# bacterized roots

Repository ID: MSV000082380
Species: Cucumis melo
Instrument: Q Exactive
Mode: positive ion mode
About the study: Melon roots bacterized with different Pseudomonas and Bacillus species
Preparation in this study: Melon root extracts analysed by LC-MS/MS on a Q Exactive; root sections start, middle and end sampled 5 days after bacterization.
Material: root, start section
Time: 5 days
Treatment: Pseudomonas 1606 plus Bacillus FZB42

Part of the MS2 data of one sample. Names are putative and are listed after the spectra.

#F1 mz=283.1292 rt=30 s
84.045: 6 = C4H6NO+; 130.050: 28 = C5H8NO3+; 137.060: 100 = C8H9O2+; 147.076: 22 = C5H11N2O3+
283.128: 3 = C13H19N2O5+ (precursor)
#F2 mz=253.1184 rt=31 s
84.045: 11 = C4H6NO+; 101.071: 3; 107.049: 100 = C7H7O+; 130.050: 48 = C5H8NO3+
147.076: 23 = C5H11N2O3+; 253.118: 9 = C12H17N2O4+ (precursor)
#F3 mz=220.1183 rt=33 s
85.065: 8 = C5H9O+; 90.055: 100 = C3H8NO2+; 98.024: 8 = C4H4NO2+; 103.075: 8 = C5H11O2+
116.034: 18 = C4H6NO3+; 124.076: 16 = C7H10NO+ (loss of C2H8O4); 142.086: 8 = C7H12NO2+ (loss of C2H6O3); 184.097: 29 = C9H14NO3+ (loss of 2 H2O)
202.107: 41 = C9H16NO4+ (loss of H2O); 220.118: 41 = C9H18NO5+ (precursor)
#F4 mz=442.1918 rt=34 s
85.029: 17 = C4H5O2+; 95.049: 3; 97.028: 9 = C5H5O2+; 113.060: 14 = C6H9O2+
115.039: 4 = C5H7O3+; 127.039: 8 = C6H7O3+; 131.070: 100 = C6H11O3+; 133.050: 4 = C5H9O4+
145.049: 15 = C6H9O4+; 293.123: 12 = C12H21O8+
#F5 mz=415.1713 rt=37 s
81.034: 14 = C5H5O+; 86.060: 28 = C4H8NO+; 97.028: 23 = C5H5O2+; 107.049: 80 = C7H7O+
130.050: 100 = C5H8NO3+; 208.060: 86 = C10H10NO4+; 238.071: 24 = C11H12NO5+; 256.081: 14 = C11H14NO6+
331.129: 58 = C17H19N2O5+ (loss of CH8O4); 379.150: 42 = C18H23N2O7+ (loss of 2 H2O)
#F6 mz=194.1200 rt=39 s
91.054: 52 = C7H7+; 95.060: 4; 102.055: 5 = C4H8NO2+ (loss of C7H8); 107.049: 4 = C7H7O+ (loss of C4H9NO)
135.044: 47 = C8H7O2+ (loss of C3H9N); 152.118: 5; 170.914: 2; 188.924: 3
194.117: 100 = C11H16NO2+ (precursor)
#F7 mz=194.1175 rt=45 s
91.054: 25 = C7H7+; 102.055: 3 = C4H8NO2+ (loss of C7H8); 107.049: 3 = C7H7O+ (loss of C4H9NO); 135.044: 50 = C8H7O2+ (loss of C3H9N)
170.913: 2; 177.066: 3; 188.925: 5; 194.118: 100 = C11H16NO2+ (precursor)
#F8 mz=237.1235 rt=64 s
84.045: 22 = C4H6NO+; 91.054: 100 = C7H7+; 108.081: 37 = C7H10N+; 130.050: 8 = C5H8NO3+
172.954: 3; 191.118: 7 = C11H15N2O+ (loss of CH2O2); 220.097: 33 = C12H14NO3+ (loss of NH3); 237.123: 8 = C12H17N2O3+ (precursor)

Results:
F1 (283.1292): Ion C13H19N2O5+, likely [M+H]+ of C13H18N2O5; structure open. Likely class: Carboxylic acids and derivatives.
Ranked candidates for C13H18N2O5 [M+H]+: COc1cc(CNC(CCC(N)=O)C(=O)O)ccc1O, p=13%; COc1cc(CNC(=O)CCC(N)C(=O)O)ccc1O (in silico), p=6%; none of these, p=81%
F2 (253.1184): Ion C12H17N2O4+, likely [M+H]+ of C12H16N2O4; structure open. Likely class: Carboxylic acids and derivatives.
Ranked candidates for C12H16N2O4 [M+H]+: NC(CCC(=O)NCc1ccc(O)cc1)C(=O)O, p=42%; NC(CCC(=O)NCc1ccccc1O)C(=O)O, p=7%; none of these, p=51%
F3 (220.1183): Level 2: pantothenic acid | C9H17NO5 | [M+H]+ | CC(C)(CO)C(O)C(=O)NCCC(=O)O. Compound class: Organic oxygen compounds / Organooxygen compounds.
F4 (442.1918): Ion C17H32NO12+, likely [M+NH4]+ of C17H28O12; structure open.
F5 (415.1713): Ion C18H27N2O9+, likely [M+H]+ of C18H26N2O9; structure open. Likely class: Carboxylic acids and derivatives.
F6 (194.1200): Ion formula C11H16NO2+; adduct and structure open.
F7 (194.1175): Ion formula C11H16NO2+; adduct and structure open.
Ranked candidates for C11H16NO2 [M]+: benzyl-(carboxymethyl)-dimethylazanium, C[N+](C)(CC(=O)O)Cc1ccccc1, p=6%; (4-carboxyphenyl)methyl-trimethylazanium, C[N+](C)(C)Cc1ccc(C(=O)O)cc1, p=4%; none of these, p=90%
F8 (237.1235): Ion C12H17N2O3+, likely [M+H]+ of C12H16N2O3; structure open. Likely class: Carboxylic acids and derivatives.
Ranked candidates for C12H16N2O3 [M+H]+: 2-amino-5-(benzylamino)-5-oxopentanoic acid, NC(CCC(=O)NCc1ccccc1)C(=O)O (in silico), p=22%; none of these, p=78%
